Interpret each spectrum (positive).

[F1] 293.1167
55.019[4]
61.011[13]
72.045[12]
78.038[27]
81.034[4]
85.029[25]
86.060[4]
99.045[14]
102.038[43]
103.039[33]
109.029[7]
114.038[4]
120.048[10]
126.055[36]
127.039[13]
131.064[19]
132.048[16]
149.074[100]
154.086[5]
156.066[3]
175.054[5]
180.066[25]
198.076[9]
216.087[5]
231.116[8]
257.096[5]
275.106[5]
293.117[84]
Ion formula C11H21N2O5S+; adduct and structure open. CE 27.5.

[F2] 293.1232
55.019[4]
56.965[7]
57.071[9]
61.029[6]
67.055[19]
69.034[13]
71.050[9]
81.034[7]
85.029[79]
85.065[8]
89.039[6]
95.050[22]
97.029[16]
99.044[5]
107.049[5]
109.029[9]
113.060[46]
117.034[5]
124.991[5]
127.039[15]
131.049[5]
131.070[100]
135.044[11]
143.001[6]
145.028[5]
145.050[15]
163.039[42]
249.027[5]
Ion C12H21O8+, likely [M+H]+ of C12H20O8; structure open. CE 27.5.
Structure candidates for C12H20O8 [M+H]+, most likely first: 20% CC1(C)COC(=O)C1OC1OC(CO)C(O)C(O)C1O | 80% not listed

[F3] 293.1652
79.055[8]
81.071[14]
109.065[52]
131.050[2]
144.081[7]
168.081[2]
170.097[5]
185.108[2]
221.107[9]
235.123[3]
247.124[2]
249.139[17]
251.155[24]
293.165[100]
Ion formula C19H21N2O+; adduct and structure open. CE 27.5.

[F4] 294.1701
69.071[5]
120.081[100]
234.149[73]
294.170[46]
Ion formula C16H24NO4+; adduct and structure open. Class: Carboxylic acids and derivatives. CE 27.5.

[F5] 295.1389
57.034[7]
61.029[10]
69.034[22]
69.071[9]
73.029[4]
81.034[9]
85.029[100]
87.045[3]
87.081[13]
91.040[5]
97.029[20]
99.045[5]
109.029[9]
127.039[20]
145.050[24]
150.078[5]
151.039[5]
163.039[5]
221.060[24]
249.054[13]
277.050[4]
Ion C12H23O8+, likely [M+H]+ of C12H22O8; structure open. CE 27.5.

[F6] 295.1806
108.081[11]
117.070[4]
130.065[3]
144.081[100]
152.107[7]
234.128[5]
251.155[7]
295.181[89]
Ion C19H23N2O+, likely [M+H]+ of C19H22N2O; structure open. Class: Indoles and derivatives. CE 27.5.
Structure candidates for C19H22N2O [M+H]+, most likely first: 23% CC=C1CN2CCc3c([nH]c4ccccc34)C2CC1CC=O | 3% CC1=C2CN3CCc4c([nH]c5ccccc45)C3CC2CCO1 | 74% not listed

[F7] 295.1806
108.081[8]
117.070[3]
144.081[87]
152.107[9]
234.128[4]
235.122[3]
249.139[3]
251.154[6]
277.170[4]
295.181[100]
Ion C19H23N2O+, likely [M+H]+ of C19H22N2O; structure open. Class: Indoles and derivatives. CE 27.5.
Structure candidates for C19H22N2O [M+H]+, most likely first: 23% CC=C1CN2CCc3c([nH]c4ccccc34)C2CC1CC=O | 3% CC1=C2CN3CCc4c([nH]c5ccccc45)C3CC2CCO1 | 74% not listed

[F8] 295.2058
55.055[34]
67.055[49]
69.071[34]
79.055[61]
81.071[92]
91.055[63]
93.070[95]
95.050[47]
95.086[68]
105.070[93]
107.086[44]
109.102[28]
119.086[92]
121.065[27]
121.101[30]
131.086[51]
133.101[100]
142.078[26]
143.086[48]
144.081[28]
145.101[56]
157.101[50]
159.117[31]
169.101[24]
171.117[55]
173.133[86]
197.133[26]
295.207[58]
Ion formula C21H27O+; adduct and structure open. CE 27.5.

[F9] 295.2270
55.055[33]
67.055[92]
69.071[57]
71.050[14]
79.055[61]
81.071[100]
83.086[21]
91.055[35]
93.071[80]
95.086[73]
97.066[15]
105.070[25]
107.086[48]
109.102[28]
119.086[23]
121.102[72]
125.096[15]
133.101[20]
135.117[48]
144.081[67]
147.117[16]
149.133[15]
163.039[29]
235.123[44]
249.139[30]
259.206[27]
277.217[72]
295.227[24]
Ion formula C18H31O3+; adduct and structure open. CE 27.5.

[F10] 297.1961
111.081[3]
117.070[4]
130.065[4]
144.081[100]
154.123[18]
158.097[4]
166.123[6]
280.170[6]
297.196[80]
Ion C19H25N2O+, likely [M+H]+ of C19H24N2O; structure open. CE 27.5.
Structure candidates for C19H24N2O [M+H]+, most likely first: 19% Antirhine, C=CC(CO)C1CCN2CCc3c([nH]c4ccccc34)C2C1 | 8% Epiyohimbol, OC1CCC2CN3CCc4c([nH]c5ccccc45)C3CC2C1 | 8% Corynantheol, C=CC1CN2CCc3c([nH]c4ccccc34)C2CC1CCO | 65% not listed

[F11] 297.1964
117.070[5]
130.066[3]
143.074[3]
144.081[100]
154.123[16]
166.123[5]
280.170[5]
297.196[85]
Ion C19H25N2O+, likely [M+H]+ of C19H24N2O; structure open. CE 27.5.
Structure candidates for C19H24N2O [M+H]+, most likely first: 19% Antirhine, C=CC(CO)C1CCN2CCc3c([nH]c4ccccc34)C2C1 | 8% Epiyohimbol, OC1CCC2CN3CCc4c([nH]c5ccccc45)C3CC2C1 | 8% Corynantheol, C=CC1CN2CCc3c([nH]c4ccccc34)C2CC1CCO | 65% not listed

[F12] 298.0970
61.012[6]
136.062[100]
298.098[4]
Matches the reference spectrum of 5'-methylthioadenosine. Formula C11H15N5O3S, ion [M+H]+, structure O1C(CSC)C(O)C(O)C1n1cnc2c(N)ncnc21. Regioisomers cannot be ruled out by MS2. Class: 5-deoxyribonucleosides. CE 27.5.

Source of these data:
Species named by the depositors: Nyssa sinensis
Acquired on: Q Exactive
Study: Reference metabolome of Nyssa sinensis, several tissues, redundant spectra removed
